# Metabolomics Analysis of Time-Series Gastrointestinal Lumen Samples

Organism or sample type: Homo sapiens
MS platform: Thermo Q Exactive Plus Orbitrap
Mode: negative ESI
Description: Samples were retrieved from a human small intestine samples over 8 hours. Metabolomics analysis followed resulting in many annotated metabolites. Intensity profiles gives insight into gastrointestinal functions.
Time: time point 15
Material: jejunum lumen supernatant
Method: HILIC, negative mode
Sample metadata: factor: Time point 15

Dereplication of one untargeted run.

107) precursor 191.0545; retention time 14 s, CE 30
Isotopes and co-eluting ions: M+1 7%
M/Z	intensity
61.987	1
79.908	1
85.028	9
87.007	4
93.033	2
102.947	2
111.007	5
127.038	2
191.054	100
Ion formula C7H11O6-; adduct and structure open. Likely class: Organooxygen compounds. Confidence 1.00.
Peak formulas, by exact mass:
85.028: C4H5O2-
87.007: C3H3O3-
93.033: C6H5O- (CH6O5 lost)
111.007: C5H3O3- (C2H8O3 lost)
191.054: C7H11O6- precursor

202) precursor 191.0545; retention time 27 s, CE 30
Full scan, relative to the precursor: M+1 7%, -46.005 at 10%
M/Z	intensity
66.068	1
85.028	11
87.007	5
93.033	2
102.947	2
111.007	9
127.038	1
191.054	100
Ion formula C7H11O6-; adduct and structure open. Likely class: Organooxygen compounds. Confidence 1.00.
Peak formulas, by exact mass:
85.028: C4H5O2-
87.007: C3H3O3-
93.033: C6H5O- (CH6O5 lost)
111.007: C5H3O3- (C2H8O3 lost)
127.038: C6H7O3- (CH2O2 + H2O lost)
191.054: C7H11O6- precursor

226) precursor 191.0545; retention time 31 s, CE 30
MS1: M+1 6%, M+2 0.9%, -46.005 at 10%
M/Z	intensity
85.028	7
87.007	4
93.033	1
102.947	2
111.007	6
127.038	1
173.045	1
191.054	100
Ion formula C7H11O6-; adduct and structure open. Confidence 1.00.
Peak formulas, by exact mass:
85.028: C4H5O2-
87.007: C3H3O3-
93.033: C6H5O- (CH6O5 lost)
111.007: C5H3O3- (C2H8O3 lost)
127.038: C6H7O3- (CH2O2 + H2O lost)
173.045: C7H9O5- (H2O lost)
191.054: C7H11O6- precursor

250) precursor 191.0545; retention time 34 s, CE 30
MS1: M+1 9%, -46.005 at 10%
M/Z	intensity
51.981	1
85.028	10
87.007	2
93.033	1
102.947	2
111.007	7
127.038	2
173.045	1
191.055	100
Ion formula C7H11O6-; adduct and structure open. Confidence 1.00.
Peak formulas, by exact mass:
85.028: C4H5O2-
87.007: C3H3O3-
93.033: C6H5O- (CH6O5 lost)
111.007: C5H3O3- (C2H8O3 lost)
127.038: C6H7O3- (CH2O2 + H2O lost)
191.055: C7H11O6- precursor

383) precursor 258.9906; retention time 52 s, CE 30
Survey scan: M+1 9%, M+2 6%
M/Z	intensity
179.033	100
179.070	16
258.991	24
C9H7O7S-; most likely C9H8O7S as [M-H]-. No structure assigned. Confidence 1.00.
Peak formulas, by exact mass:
179.033: C9H7O4- (SO3 lost)
258.991: C9H7O7S- precursor

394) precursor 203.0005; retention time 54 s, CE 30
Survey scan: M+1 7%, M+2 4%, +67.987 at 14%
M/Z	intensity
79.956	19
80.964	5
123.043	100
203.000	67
C7H7O5S-; most likely C7H8O5S as [M-H]-. No structure assigned. Confidence 1.00.
Peak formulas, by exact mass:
80.964: HO3S-
123.043: C7H7O2- (SO3 lost)
203.000: C7H7O5S- precursor

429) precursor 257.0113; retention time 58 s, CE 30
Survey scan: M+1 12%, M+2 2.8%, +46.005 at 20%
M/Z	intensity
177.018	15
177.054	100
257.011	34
C10H9O6S-; most likely C10H10O6S as [M-H]-. No structure assigned. Confidence 0.99.
Peak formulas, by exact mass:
177.018: C9H5O4- (CH4O2S lost)
177.054: C10H9O3- (SO3 lost)
257.011: C10H9O6S- precursor

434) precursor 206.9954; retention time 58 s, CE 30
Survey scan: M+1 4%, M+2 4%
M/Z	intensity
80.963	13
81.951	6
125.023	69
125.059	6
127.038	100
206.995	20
Ion formula C6H7O6S-; adduct and structure open. This ion alone may not settle the call. Confidence 0.96.
Peak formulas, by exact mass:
80.963: HO3S-
125.023: C6H5O3- (H2O3S lost)
127.038: C6H7O3- (SO3 lost)
206.995: C6H7O6S- precursor

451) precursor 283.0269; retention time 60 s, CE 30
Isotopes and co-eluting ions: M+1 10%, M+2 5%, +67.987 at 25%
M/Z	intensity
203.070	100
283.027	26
C12H11O6S-; most likely C12H12O6S as [M-H]-. No structure assigned. Confidence 1.00.
Peak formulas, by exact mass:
203.070: C12H11O3- (SO3 lost)
283.027: C12H11O6S- precursor

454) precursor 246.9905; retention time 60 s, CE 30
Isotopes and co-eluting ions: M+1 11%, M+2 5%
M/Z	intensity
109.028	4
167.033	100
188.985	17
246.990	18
C8H7O7S-; most likely C8H8O7S as [M-H]-. No structure assigned. Confidence 0.98.
Ranked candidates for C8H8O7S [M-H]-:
O=C(O)COc1cccc(OS(=O)(=O)O)c1 (in silico), p=0.09
O=C(CO)c1ccc(O)cc1OS(=O)(=O)O (in silico), p=0.03
not listed, p=0.88
Peak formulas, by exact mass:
109.028: C6H5O2-
167.033: C8H7O4- (SO3 lost)
188.985: C6H5O5S- (C2H2O2 lost)
246.990: C8H7O7S- precursor

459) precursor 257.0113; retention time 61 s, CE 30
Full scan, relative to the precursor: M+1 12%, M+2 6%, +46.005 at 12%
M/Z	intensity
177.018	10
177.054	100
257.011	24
C10H9O6S-; most likely C10H10O6S as [M-H]-. No structure assigned. Confidence 0.84.
Peak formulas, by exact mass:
177.018: C9H5O4- (CH4O2S lost)
177.054: C10H9O3- (SO3 lost)
257.011: C10H9O6S- precursor

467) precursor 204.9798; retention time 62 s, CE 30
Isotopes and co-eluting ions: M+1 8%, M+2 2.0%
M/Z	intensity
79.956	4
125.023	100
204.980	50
C6H5O6S-; most likely C6H6O6S as [M-H]-. No structure assigned. Confidence 1.00.
Ranked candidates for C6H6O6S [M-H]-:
Pyrogallol-2-O-sulfate, O=S(=O)(O)Oc1c(O)cccc1O, p=0.06
4-hydroxycatechol sulfate, O=S(=O)(O)Oc1cc(O)ccc1O, p=0.06
Pyrogallol-1-O-sulphate, O=S(=O)(O)Oc1cccc(O)c1O, p=0.04
(3,4-dihydroxyphenyl) hydrogen sulfate, O=S(=O)(O)Oc1ccc(O)c(O)c1 (in silico), p=0.04
not listed, p=0.80
Peak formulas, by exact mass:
125.023: C6H5O3- (SO3 lost)
204.980: C6H5O6S- precursor

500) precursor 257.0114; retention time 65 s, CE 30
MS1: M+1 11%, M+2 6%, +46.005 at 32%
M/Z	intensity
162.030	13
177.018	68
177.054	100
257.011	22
C10H9O6S-; most likely C10H10O6S as [M-H]-. No structure assigned. Confidence 0.78.
Peak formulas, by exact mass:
162.030: C9H6O3-•
177.018: C9H5O4- (CH4O2S lost)
177.054: C10H9O3- (SO3 lost)
257.011: C10H9O6S- precursor

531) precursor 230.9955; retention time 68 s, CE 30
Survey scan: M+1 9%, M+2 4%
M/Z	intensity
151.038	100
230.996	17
C8H7O6S-; most likely C8H8O6S as [M-H]-. No structure assigned. Confidence 1.00.
Peak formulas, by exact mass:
151.038: C8H7O3- (SO3 lost)
230.996: C8H7O6S- precursor

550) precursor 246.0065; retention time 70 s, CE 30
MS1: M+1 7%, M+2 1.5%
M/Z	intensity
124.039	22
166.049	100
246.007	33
C8H8NO6S-; most likely C8H9NO6S as [M-H]-. No structure assigned. Confidence 1.00.
Peak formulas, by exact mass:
124.039: C6H6NO2-
166.049: C8H8NO3- (SO3 lost)
246.007: C8H8NO6S- precursor

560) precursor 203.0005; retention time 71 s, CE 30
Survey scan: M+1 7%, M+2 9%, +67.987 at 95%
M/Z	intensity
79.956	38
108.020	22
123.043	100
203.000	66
C7H7O5S-; most likely C7H8O5S as [M-H]-. No structure assigned. Likely class: Organic sulfuric acids and derivatives. Confidence 0.99.
Ranked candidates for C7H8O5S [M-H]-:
2-Methoxyphenol sulfate, COc1ccccc1OS(=O)(=O)O, p=0.26
3-Methoxyphenol sulfate, COc1cccc(OS(=O)(=O)O)c1, p=0.07
not listed, p=0.67
Peak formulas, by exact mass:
108.020: C6H4O2-•
123.043: C7H7O2- (SO3 lost)
203.000: C7H7O5S- precursor

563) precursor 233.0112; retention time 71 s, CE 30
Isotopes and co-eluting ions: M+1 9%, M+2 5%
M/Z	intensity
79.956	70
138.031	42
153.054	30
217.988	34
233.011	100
C8H9O6S-; most likely C8H10O6S as [M-H]-. No structure assigned. Confidence 0.97.
Ranked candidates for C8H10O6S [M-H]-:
(2,6-dimethoxyphenyl)oxidanesulfonic acid, COc1cccc(OC)c1OS(=O)(=O)O, p=0.19
(2,3-dimethoxyphenyl) hydrogen sulfate, COc1cccc(OS(=O)(=O)O)c1OC, p=0.10
not listed, p=0.71
Peak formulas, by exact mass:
138.031: C7H6O3-•
153.054: C8H9O3- (SO3 lost)
217.988: C7H6O6S-•
233.011: C8H9O6S- precursor

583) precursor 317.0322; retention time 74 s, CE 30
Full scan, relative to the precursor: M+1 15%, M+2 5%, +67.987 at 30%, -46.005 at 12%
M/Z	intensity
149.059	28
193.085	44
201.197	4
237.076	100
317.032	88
Ion formula C12H13O8S-; adduct and structure open. Confidence 0.99.
Peak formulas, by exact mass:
149.059: C9H9O2-
193.085: C11H13O3-
237.076: C12H13O5- (SO3 lost)
317.032: C12H13O8S- precursor

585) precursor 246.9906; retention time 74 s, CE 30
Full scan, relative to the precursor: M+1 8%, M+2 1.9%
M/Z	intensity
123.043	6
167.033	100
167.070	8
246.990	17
C8H7O7S-; most likely C8H8O7S as [M-H]-. No structure assigned. Confidence 0.99.
Ranked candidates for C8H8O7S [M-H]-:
2-[4-hydroxy-3-(sulfooxy)phenyl]acetic acid, O=C(O)Cc1ccc(O)c(OS(=O)(=O)O)c1, p=0.12
vanillic acid sulfateacid lactone, COc1cc(C(=O)O)ccc1OS(=O)(=O)O, p=0.07
4-methoxy-3-(sulfooxy)benzoic acid, COc1ccc(C(=O)O)cc1OS(=O)(=O)O, p=0.05
not listed, p=0.76
Peak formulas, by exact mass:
123.043: C7H7O2-
167.033: C8H7O4- (SO3 lost)
246.990: C8H7O7S- precursor

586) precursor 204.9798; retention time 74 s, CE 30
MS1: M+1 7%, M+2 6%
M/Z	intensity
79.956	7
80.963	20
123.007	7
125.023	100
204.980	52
C6H5O6S-; most likely C6H6O6S as [M-H]-. No structure assigned. Confidence 0.98.
Ranked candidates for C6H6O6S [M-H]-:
Pyrogallol-2-O-sulfate, O=S(=O)(O)Oc1c(O)cccc1O, p=0.06
4-hydroxycatechol sulfate, O=S(=O)(O)Oc1cc(O)ccc1O, p=0.06
Pyrogallol-1-O-sulphate, O=S(=O)(O)Oc1cccc(O)c1O, p=0.04
(3,4-dihydroxyphenyl) hydrogen sulfate, O=S(=O)(O)Oc1ccc(O)c(O)c1 (in silico), p=0.04
not listed, p=0.80
Peak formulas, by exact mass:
80.963: HO3S-
125.023: C6H5O3- (SO3 lost)
204.980: C6H5O6S- precursor
